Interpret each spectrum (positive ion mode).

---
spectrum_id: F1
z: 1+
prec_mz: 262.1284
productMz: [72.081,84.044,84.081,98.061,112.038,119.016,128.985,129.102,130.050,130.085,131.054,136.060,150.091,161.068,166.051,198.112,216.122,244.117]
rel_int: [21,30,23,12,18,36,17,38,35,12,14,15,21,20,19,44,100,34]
assignment: ["C4H10N+","C4H6NO+","C5H10N+",null,"C5H6NO2+",null,null,null,"C5H8NO3+","C6H12NO2+",null,"C4H10NO4+","C9H12NO+",null,null,"C10H16NO3+ loss of CH2O2 + H2O","C10H18NO4+ loss of CH2O2","C11H18NO5+ loss of H2O"]
ID: Composition C11H20NO6+; not identified further. Likely class: Carboxylic acids and derivatives. Retention time: 0.3 min.
Chance of each structure for C11H21NO7 [M+H-H2O]+: 0.14 CC(C)C(NCC(=O)C(O)C(O)C(O)CO)C(=O)O; 0.08 N-(1-deoxy-fructopyranos-1-yl)-valine betaine, CC(C)C(NCC1(O)OCC(O)C(O)C1O)C(=O)O; 0.07 N-(1-Deoxy-1-fructosyl)valine, CC(C)C(NCC1(O)OC(CO)C(O)C1O)C(=O)O; 0.71 not listed

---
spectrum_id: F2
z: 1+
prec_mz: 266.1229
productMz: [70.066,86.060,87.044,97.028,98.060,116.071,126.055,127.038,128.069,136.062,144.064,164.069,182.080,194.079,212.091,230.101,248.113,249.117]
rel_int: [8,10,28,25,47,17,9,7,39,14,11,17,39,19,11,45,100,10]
assignment: ["C4H8N+","C4H8NO+","C4H7O2+","C5H5O2+","C5H8NO+","C5H10NO2+","C6H8NO2+","C6H7O3+","C6H10NO2+",null,"C6H10NO3+","C9H10NO2+","C9H12NO3+ loss of CH8O4","C10H12NO3+ loss of H8O4","C10H14NO4+ loss of 3 H2O","C10H16NO5+ loss of 2 H2O","C10H18NO6+ loss of H2O",null]
ID: C10H20NO7+; most likely C10H19NO7 as [M+H]+. No structure assigned. Likely class: Carboxylic acids and derivatives. Retention time: 0.3 min.
Chance of each structure for C10H19NO7 [M+H]+: 0.30 1-[(3-carboxypropyl)amino]-1-deoxy-fructofuranose, O=C(O)CCCNCC1(O)OC(CO)C(O)C1O; 0.09 O=C(O)CCCNCC1(O)OCC(O)C(O)C1O; 0.06 O=C(O)CCCNC1C(O)OC(CO)C(O)C1O; 0.04 O=C(O)CCCNCC(=O)C(O)C(O)C(O)CO; 0.03 O=C(O)CCCNCC1OC(O)(CO)C(O)C1O; 0.48 not listed

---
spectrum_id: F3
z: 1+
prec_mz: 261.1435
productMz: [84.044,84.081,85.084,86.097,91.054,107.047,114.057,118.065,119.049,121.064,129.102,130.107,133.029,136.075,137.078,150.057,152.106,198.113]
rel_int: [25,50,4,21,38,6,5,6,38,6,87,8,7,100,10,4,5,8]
assignment: ["C4H6NO+","C5H10N+",null,"C5H12N+","C7H7+",null,null,"C8H8N+","C8H7O+","C8H9O+","C6H13N2O+",null,"C8H5O2+","C8H10NO+",null,null,"C9H14NO+","C10H16NO3+ loss of CH5NO2"]
ID: C11H21N2O5+; most likely C11H20N2O5 as [M+H]+. No structure assigned. Likely class: Carboxylic acids and derivatives. Retention time: 1.9 min.

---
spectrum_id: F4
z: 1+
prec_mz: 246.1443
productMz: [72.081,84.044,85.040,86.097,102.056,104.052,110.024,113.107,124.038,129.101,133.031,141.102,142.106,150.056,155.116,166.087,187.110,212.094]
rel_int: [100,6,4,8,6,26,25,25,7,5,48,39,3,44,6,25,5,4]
assignment: ["C4H10N+","C4H6NO+",null,"C5H12N+",null,null,"C5H4NO2+","C6H13N2+","C6H6NO2+","C6H13N2O+",null,"C7H13N2O+",null,null,"C8H15N2O+ loss of C2H5NO3","C9H12NO2+ loss of CH8N2O2",null,null]
ID: C10H20N3O4+; most likely C10H19N3O4 as [M+H]+. No structure assigned. Likely class: Carboxylic acids and derivatives. Retention time: 0.8 min.

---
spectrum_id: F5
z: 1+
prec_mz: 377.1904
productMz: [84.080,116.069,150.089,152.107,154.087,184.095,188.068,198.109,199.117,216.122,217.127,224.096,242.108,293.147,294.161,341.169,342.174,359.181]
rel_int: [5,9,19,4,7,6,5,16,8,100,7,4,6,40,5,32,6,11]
assignment: ["C5H10N+",null,null,"C9H14NO+","C8H12NO2+","C9H14NO3+",null,null,null,"C10H18NO4+",null,null,null,"C15H21N2O4+ loss of CH8O4",null,"C16H25N2O6+ loss of 2 H2O",null,"C16H27N2O7+ loss of H2O"]
ID: C16H29N2O8+; most likely C16H28N2O8 as [M+H]+. No structure assigned. Likely class: Carboxylic acids and derivatives. Retention time: 1.4 min.
Chance of each structure for C16H28N2O8 [M+H]+: 0.14 CC(C)C(NCC(=O)C(O)C(O)C(O)CO)C(=O)N1CCCC1C(=O)O (in silico); 0.86 not listed

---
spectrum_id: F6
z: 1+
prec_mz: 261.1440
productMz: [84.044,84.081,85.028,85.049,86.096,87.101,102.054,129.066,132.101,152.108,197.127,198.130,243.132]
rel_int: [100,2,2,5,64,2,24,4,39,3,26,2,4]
assignment: ["C4H6NO+",null,null,null,"C5H12N+",null,"C4H8NO2+",null,"C6H14NO2+",null,"C10H17N2O2+ loss of CH2O2 + H2O",null,null]
ID: C11H21N2O5+; most likely C11H20N2O5 as [M+H]+. No structure assigned. Likely class: Carboxylic acids and derivatives. Retention time: 1.0 min.
Chance of each structure for C11H20N2O5 [M+H]+: 0.50 Glu-Leu, CC(C)CC(NC(=O)C(N)CCC(=O)O)C(=O)O; 0.04 glutamylisoleucine, CCC(C)C(NC(=O)C(N)CCC(=O)O)C(=O)O; 0.46 not listed

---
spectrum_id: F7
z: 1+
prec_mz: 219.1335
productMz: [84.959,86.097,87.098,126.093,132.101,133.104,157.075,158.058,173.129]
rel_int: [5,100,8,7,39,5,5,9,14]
assignment: [null,"C5H12N+",null,null,"C6H14NO2+ loss of C3H5NO2",null,null,null,"C8H17N2O2+ loss of CH2O2"]
ID: C9H19N2O4+; most likely C9H18N2O4 as [M+H]+. No structure assigned. Likely class: Carboxylic acids and derivatives. Retention time: 0.7 min.
Chance of each structure for C9H18N2O4 [M+H]+: 0.30 Serylleucine, CC(C)CC(NC(=O)C(N)CO)C(=O)O; 0.06 Ser-Ile, CCC(C)C(NC(=O)C(N)CO)C(=O)O; 0.64 not listed

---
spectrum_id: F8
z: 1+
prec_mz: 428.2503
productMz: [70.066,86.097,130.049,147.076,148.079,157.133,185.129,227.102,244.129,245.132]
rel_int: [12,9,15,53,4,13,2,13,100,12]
assignment: ["C4H8N+","C5H12N+","C5H8NO3+","C5H11N2O3+",null,"C8H17N2O+",null,"C10H15N2O4+","C10H18N3O4+",null]
ID: C19H34N5O6+; most likely C19H33N5O6 as [M+H]+. No structure assigned. Likely class: Polypeptides. Retention time: 2.7 min.
Chance of each structure for C19H33N5O6 [M+H]+: 0.10 CCC(C)C(NC(=O)C(C)N)C(=O)N1CCCC1C(=O)NC(CCC(N)=O)C(=O)O (in silico); 0.07 CC(C)CC(NC(=O)C(C)N)C(=O)N1CCCC1C(=O)NC(CCC(N)=O)C(=O)O (in silico); 0.83 not listed

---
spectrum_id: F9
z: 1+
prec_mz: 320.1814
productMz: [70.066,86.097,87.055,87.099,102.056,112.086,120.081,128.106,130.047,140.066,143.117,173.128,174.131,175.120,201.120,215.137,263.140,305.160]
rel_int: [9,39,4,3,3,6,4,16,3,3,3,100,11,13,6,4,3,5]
assignment: ["C4H8N+","C5H12N+","C3H7N2O+",null,null,"C5H10N3+",null,"C7H14NO+",null,null,null,"C8H17N2O2+",null,null,null,"C10H19N2O3+",null,null]
ID: C13H26N3O6+; most likely C13H25N3O6 as [M+H]+. No structure assigned. Retention time: 0.9 min.
Chance of each structure for C13H25N3O6 [M+H]+: 0.26 Ser-Ile-Thr, CCC(C)C(NC(=O)C(N)CO)C(=O)NC(C(=O)O)C(C)O; 0.11 Ser-Leu-Thr, CC(C)CC(NC(=O)C(N)CO)C(=O)NC(C(=O)O)C(C)O; 0.63 not listed

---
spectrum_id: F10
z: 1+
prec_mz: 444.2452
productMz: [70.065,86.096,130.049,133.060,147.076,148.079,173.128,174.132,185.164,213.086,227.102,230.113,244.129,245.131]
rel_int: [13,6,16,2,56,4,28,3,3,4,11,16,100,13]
assignment: ["C4H8N+","C5H12N+","C5H8NO3+",null,"C5H11N2O3+",null,"C8H17N2O2+",null,null,"C9H13N2O4+","C10H15N2O4+","C9H16N3O4+","C10H18N3O4+",null]
ID: C19H34N5O7+; most likely C19H33N5O7 as [M+H]+. No structure assigned. Retention time: 2.6 min.
Chance of each structure for C19H33N5O7 [M+H]+: 0.13 CCC(C)C(NC(=O)C(N)CO)C(=O)N1CCCC1C(=O)NC(CCC(N)=O)C(=O)O (in silico); 0.06 CC(C)CC(NC(=O)C(N)CO)C(=O)N1CCCC1C(=O)NC(CCC(N)=O)C(=O)O (in silico); 0.81 not listed

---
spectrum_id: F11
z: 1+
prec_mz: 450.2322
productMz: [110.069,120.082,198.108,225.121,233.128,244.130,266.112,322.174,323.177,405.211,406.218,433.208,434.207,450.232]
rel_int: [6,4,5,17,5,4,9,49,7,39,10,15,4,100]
assignment: ["C3H9N3Na+",null,null,null,"C13H17N2O2+",null,"C12H16N3O4+",null,null,"C18H30N4NaO5+ loss of CH3NO","C18H31N4NaO5+•",null,null,"C19H33N5NaO6+ precursor"]
ID: C19H33N5NaO6+; most likely C19H33N5O6 as [M+Na]+. No structure assigned. Likely class: Polypeptides. Retention time: 2.8 min.
Chance of each structure for C19H33N5O6 [M+Na]+: 0.14 CC(C)CC(NC(=O)C(C)N)C(=O)N1CCCC1C(=O)NC(CCC(N)=O)C(=O)O (in silico); 0.05 CCC(C)C(NC(=O)C(C)N)C(=O)N1CCCC1C(=O)NC(CCC(N)=O)C(=O)O (in silico); 0.81 not listed

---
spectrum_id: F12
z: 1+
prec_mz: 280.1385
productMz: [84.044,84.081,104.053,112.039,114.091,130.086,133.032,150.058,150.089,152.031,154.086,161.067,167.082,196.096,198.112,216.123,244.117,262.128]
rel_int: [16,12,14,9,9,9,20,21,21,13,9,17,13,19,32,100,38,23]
assignment: ["C4H6NO+","C5H10N+",null,"C5H6NO2+","C6H12NO+","C6H12NO2+",null,null,null,null,"C8H12NO2+",null,null,"C10H14NO3+ loss of CH8O4","C10H16NO3+ loss of CH6O4","C10H18NO4+ loss of CH2O2 + H2O","C11H18NO5+ loss of 2 H2O","C11H20NO6+ loss of H2O"]
ID: C11H22NO7+; most likely C11H21NO7 as [M+H]+. No structure assigned. Likely class: Carboxylic acids and derivatives. Retention time: 0.3 min.
Chance of each structure for C11H21NO7 [M+H]+: 0.22 CC(C)C(NCC(=O)C(O)C(O)C(O)CO)C(=O)O; 0.20 N-(1-Deoxy-1-fructosyl)valine, CC(C)C(NCC1(O)OC(CO)C(O)C1O)C(=O)O; 0.19 N-(1-deoxy-fructopyranos-1-yl)-valine betaine, CC(C)C(NCC1(O)OCC(O)C(O)C1O)C(=O)O; 0.08 CC(C)C(NC(C=O)C(O)C(O)C(O)CO)C(=O)O; 0.31 not listed

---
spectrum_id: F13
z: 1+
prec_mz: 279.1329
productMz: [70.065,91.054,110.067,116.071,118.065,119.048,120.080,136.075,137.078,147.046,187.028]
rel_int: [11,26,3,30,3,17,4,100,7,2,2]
assignment: ["C4H8N+ pyrrolinium (proline/pyrrolidine immonium)","C7H7+ benzyl/tropylium",null,"C5H10NO2+ from *N1CCCC1C(=O)O","C8H8N+","C8H7O+",null,"C8H10NO+ tyrosine immonium",null,null,null]
ID: [M+H]+, C14H18N2O4, NC(Cc1ccc(O)cc1)C(=O)N1CCCC1C(=O)O, tyrosyl-proline [level 2]. (Carboxylic acids and derivatives). Retention time: 1.4 min.

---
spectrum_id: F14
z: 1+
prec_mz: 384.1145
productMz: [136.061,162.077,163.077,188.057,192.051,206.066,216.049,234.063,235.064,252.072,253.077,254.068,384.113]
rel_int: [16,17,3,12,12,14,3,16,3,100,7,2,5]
assignment: [null,"C7H8N5+",null,"C8H6N5O+",null,null,"C8H10NO6+",null,null,"C9H10N5O4+ from *n1cnc2c(NC(CC(=O)O)C(=O)O)ncnc21",null,null,"C14H18N5O8+ precursor"]
ID: Neutral formula C14H17N5O8 ([M+H]+); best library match S-N6-succinyladenosine, SMILES O=C(O)CC(Nc1ncnc2c1ncn2C1OC(CO)C(O)C1O)C(=O)O. Retention time: 1.5 min.

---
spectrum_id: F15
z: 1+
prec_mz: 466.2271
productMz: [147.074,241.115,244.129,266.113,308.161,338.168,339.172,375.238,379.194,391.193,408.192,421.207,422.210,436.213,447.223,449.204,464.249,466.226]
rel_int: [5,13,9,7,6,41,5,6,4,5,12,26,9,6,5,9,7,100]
assignment: [null,"C9H18N2NaO4+",null,"C12H16N3O4+",null,null,null,null,null,"C17H28N4NaO5+ loss of C2H5NO2",null,"C18H30N4NaO6+ loss of CH3NO",null,"C18H31N5NaO6+ loss of CH2O",null,null,null,"C19H33N5NaO7+ precursor"]
ID: C19H33N5NaO7+; most likely C19H33N5O7 as [M+Na]+. No structure assigned. Retention time: 2.6 min.

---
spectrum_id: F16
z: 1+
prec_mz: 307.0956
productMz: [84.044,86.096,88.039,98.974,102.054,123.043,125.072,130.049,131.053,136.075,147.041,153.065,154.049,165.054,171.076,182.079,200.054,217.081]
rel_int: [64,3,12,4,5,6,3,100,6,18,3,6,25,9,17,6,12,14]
assignment: ["C4H6NO+",null,"C3H6NO2+","H3O4S+","C4H8NO2+","C7H7O2+",null,"C5H8NO3+",null,"C8H10NO+",null,"C7H9N2O2+","C7H8NO3+","C9H9O3+","C7H11N2O3+",null,"C8H10NO5+","C8H13N2O5+ loss of C3H6OS"]
ID: Composition C11H19N2O6S+; not identified further. Retention time: 0.4 min.
Chance of each structure for C11H18N2O6S [M+H]+: 0.25 Glutamyl-S-(C3H5)-Cysteine sulfoxide, CC=C[S+]([O-])CC(NC(=O)CCC(N)C(=O)O)C(=O)O; 0.75 not listed

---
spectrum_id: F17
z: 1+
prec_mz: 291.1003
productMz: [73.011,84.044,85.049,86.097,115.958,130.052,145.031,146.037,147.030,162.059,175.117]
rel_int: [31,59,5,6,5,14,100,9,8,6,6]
assignment: ["C3H5S+","C4H6NO+",null,null,null,"C8H6N2+•","C6H9O2S+",null,null,null,null]
ID: C11H18N2O5S, [M+H]+: Glutamyl-S-allylcysteine or an isomer (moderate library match). C=CCSCC(NC(=O)CCC(N)C(=O)O)C(=O)O. Belongs to Organic acids and derivatives > Carboxylic acids and derivatives. Retention time: 1.3 min.

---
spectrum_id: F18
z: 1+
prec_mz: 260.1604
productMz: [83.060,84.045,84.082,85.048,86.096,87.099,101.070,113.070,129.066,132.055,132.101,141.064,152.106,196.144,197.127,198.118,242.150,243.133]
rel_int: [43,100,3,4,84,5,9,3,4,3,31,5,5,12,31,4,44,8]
assignment: ["C4H7N2+","C4H6NO+",null,null,"C5H12N+",null,null,"C5H9N2O+","C5H9N2O2+",null,"C6H14NO2+","C6H9N2O2+","C9H14NO+","C10H18N3O+ loss of CH2O2 + H2O","C10H17N2O2+ loss of CH5NO2",null,null,null]
ID: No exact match. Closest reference: gamma-Glutamylleucine, CC(C)CC(NC(=O)CCC(N)C(=O)O)C(=O)O ([M+H]+ 261.1445), shifted by -0.9840 (+HN -O). 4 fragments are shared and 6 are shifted. Ion C11H22N3O4+, neutral C11H21N3O4. Reads as O replaced by NH (such as acid to amide). The link is tentative. Retention time: 0.9 min.

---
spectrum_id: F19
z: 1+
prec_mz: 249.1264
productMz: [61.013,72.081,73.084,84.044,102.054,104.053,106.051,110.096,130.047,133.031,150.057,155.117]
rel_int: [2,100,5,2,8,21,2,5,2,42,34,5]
assignment: [null,"C4H10N+",null,"C4H6NO+","C4H8NO2+","C4H10NS+",null,null,null,"C5H9O2S+","C5H12NO2S+ loss of C5H9NO","C8H15N2O+ loss of C2H6O2S"]
ID: [M+H]+ of C10H20N2O3S; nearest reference CSCCC(NC(=O)C(N)C(C)C)C(=O)O, or a close isomer. Retention time: 0.8 min.

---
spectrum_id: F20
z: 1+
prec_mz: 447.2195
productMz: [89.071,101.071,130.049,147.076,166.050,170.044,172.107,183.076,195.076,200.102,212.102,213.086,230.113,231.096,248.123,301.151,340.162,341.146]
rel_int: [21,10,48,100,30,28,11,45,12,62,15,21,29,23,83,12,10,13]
assignment: ["C3H9N2O+","C4H9N2O+","C5H8NO3+","C5H11N2O3+","C8H8NO3+","C7H8NO4+","C7H14N3O2+","C8H11N2O3+","C9H11N2O3+","C8H14N3O3+","C9H14N3O3+","C9H13N2O4+","C9H16N3O4+","C9H15N2O5+","C9H18N3O5+","C12H21N4O5+",null,null]
ID: C17H31N6O8+; most likely C17H30N6O8 as [M+H]+. No structure assigned. Retention time: 0.3 min.
Chance of each structure for C17H30N6O8 [M+H]+: 0.16 CC(N)C(=O)NC(CCC(N)=O)C(=O)NC(C(=O)NC(CCC(N)=O)C(=O)O)C(C)O (in silico); 0.84 not listed

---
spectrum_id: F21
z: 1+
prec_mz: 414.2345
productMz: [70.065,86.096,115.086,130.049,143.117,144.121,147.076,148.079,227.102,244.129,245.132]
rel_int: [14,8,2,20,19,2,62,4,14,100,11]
assignment: ["C4H8N+","C5H12N+",null,"C5H8NO3+","C7H15N2O+",null,"C5H11N2O3+",null,"C10H15N2O4+","C10H18N3O4+",null]
ID: C18H32N5O6+; most likely C18H31N5O6 as [M+H]+. No structure assigned. Likely class: Polypeptides. Retention time: 2.9 min.
Chance of each structure for C18H31N5O6 [M+H]+: 0.06 CC(C)CC(NC(=O)CN)C(=O)N1CCCC1C(=O)NC(CCC(N)=O)C(=O)O (in silico); 0.05 CCC(C)C(NC(=O)CN)C(=O)N1CCCC1C(=O)NC(CCC(N)=O)C(=O)O (in silico); 0.89 not listed

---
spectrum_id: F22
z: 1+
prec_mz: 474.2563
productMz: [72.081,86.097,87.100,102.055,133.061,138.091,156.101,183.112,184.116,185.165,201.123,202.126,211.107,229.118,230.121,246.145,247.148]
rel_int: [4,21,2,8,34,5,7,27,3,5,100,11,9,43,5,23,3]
assignment: [null,"C5H12N+",null,"C4H8NO2+","C4H9N2O3+","C8H12NO+","C8H14NO2+","C9H15N2O2+",null,"C10H21N2O+","C9H17N2O3+",null,"C10H15N2O3+","C10H17N2O4+",null,"C10H20N3O4+",null]
ID: Composition C20H36N5O8+; not identified further. Retention time: 2.0 min.

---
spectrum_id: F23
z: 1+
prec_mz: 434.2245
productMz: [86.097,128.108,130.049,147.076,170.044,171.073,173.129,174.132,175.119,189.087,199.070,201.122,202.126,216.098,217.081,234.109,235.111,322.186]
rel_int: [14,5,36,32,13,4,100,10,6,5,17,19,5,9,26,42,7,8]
assignment: ["C5H12N+",null,"C5H8NO3+","C5H11N2O3+","C7H8NO4+",null,"C8H17N2O2+",null,"C6H15N4O2+","C7H13N2O4+","C8H11N2O4+","C9H17N2O3+",null,"C8H14N3O4+","C8H13N2O5+",null,null,null]
ID: C17H32N5O8+; most likely C17H31N5O8 as [M+H]+. No structure assigned. Likely class: Polypeptides. Retention time: 0.7 min.
Chance of each structure for C17H31N5O8 [M+H]+: 0.08 CCC(C)C(NC(=O)C(N)CO)C(=O)NC(CO)C(=O)NC(CCC(N)=O)C(=O)O (in silico); 0.07 CC(C)CC(NC(=O)C(N)CO)C(=O)NC(CO)C(=O)NC(CCC(N)=O)C(=O)O (in silico); 0.85 not listed

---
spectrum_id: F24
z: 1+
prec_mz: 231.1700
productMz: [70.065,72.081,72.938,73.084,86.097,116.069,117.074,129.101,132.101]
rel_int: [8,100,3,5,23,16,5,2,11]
assignment: ["C4H8N+","C4H10N+",null,null,"C5H12N+","C5H10NO2+",null,null,"C6H14NO2+ loss of C5H9NO"]
ID: C11H23N2O3+; most likely C11H22N2O3 as [M+H]+. No structure assigned. Retention time: 2.1 min.

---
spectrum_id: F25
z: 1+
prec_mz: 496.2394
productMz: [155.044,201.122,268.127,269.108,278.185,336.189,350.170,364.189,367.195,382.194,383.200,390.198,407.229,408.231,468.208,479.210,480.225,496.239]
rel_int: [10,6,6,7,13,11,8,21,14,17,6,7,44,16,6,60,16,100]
assignment: ["C6H7N2O3+","C9H17N2O3+",null,null,null,null,"C17H24N3O5+",null,null,null,null,null,"C20H31N4O5+ loss of H4NNaO3",null,null,"C20H32N4NaO8+ loss of NH3",null,"C20H35N5NaO8+ precursor"]
ID: C20H35N5NaO8+; most likely C20H35N5O8 as [M+Na]+. No structure assigned. Retention time: 2.1 min.

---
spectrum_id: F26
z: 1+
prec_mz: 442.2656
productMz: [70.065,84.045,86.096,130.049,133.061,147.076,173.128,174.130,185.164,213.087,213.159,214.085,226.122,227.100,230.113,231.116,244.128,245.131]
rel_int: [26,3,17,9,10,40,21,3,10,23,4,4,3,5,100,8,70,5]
assignment: ["C4H8N+",null,"C5H12N+","C5H8NO3+","C4H9N2O3+","C5H11N2O3+","C8H17N2O2+",null,"C10H21N2O+","C9H13N2O4+","C11H21N2O2+",null,null,null,"C9H16N3O4+",null,"C10H18N3O4+",null]
ID: C20H36N5O6+; most likely C20H35N5O6 as [M+H]+. No structure assigned. Retention time: 2.2 min.
Chance of each structure for C20H35N5O6 [M+H]+: 0.08 CCC(C)C(N)C(=O)NC(C(=O)N1CCCC1C(=O)NC(CC(N)=O)C(=O)O)C(C)C (in silico); 0.04 CC(C)CC(N)C(=O)NC(C(=O)N1CCCC1C(=O)NC(CC(N)=O)C(=O)O)C(C)C (in silico); 0.88 not listed

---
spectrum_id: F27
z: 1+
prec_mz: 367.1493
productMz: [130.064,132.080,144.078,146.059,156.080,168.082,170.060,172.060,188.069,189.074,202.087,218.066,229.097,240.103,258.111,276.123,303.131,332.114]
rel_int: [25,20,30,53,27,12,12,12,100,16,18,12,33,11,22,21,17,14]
assignment: ["C9H8N+","C9H10N+",null,"C9H8NO+","C11H10N+",null,"C11H8NO+","C7H10NO4+","C11H10NO2+",null,"C12H12NO2+","C8H12NO6+","C13H13N2O2+",null,"C15H16NO3+","C15H18NO4+ loss of C2H5NO3","C13H21NO7+•","C17H18NO6+ loss of H2O + NH3"]
ID: Tentative: 1-beta-D-Glucopyranosyl-L-tryptophan (C17H22N2O7, [M+H]+), NC(Cc1cn(C2OC(CO)C(O)C(O)C2O)c2ccccc12)C(=O)O, or a close isomer. Belongs to Nucleoside and nucleotide analogues. Retention time: 1.5 min.

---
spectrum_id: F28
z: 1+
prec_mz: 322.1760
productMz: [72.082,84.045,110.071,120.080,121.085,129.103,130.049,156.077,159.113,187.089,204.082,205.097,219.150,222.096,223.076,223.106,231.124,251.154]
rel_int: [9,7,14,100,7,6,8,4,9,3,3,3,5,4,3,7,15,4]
assignment: [null,"C4H6NO+","C5H8N3+",null,null,null,"C5H8NO3+",null,"C7H15N2O2+",null,null,null,null,null,null,"C11H15N2O3+ loss of C5H9NO","C14H17NO2+•",null]
ID: C16H24N3O4+; most likely C16H23N3O4 as [M+H]+. No structure assigned. Retention time: 2.8 min.
Chance of each structure for C16H23N3O4 [M+H]+: 0.10 Val-Phe-Gly, CC(C)C(N)C(=O)NC(Cc1ccccc1)C(=O)NCC(=O)O; 0.90 not listed

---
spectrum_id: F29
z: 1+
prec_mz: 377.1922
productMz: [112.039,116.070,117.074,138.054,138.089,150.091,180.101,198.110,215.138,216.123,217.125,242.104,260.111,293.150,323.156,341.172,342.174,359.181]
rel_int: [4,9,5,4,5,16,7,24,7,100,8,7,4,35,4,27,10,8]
assignment: ["C5H6NO2+","C5H10NO2+",null,"C7H8NO2+",null,"C9H12NO+","C10H14NO2+",null,"C10H19N2O3+","C10H18NO4+",null,null,"C11H18NO6+","C15H21N2O4+ loss of CH8O4",null,null,null,"C16H27N2O7+ loss of H2O"]
ID: C16H29N2O8+; most likely C16H28N2O8 as [M+H]+. No structure assigned. Likely class: Carboxylic acids and derivatives. Retention time: 0.9 min.
Chance of each structure for C16H28N2O8 [M+H]+: 0.14 CC(C)C(NCC(=O)C(O)C(O)C(O)CO)C(=O)N1CCCC1C(=O)O (in silico); 0.86 not listed

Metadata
Source given for the study: food metagenome
Acquired on: maXis
Preparation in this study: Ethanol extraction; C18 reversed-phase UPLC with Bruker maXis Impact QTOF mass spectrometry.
Extract: ethanol
Material: food
Method: C18 RP-UPLC, Bruker maXis Impact QTOF
Study: ONR - Human Diet - QTOF
Tags: food
MassIVE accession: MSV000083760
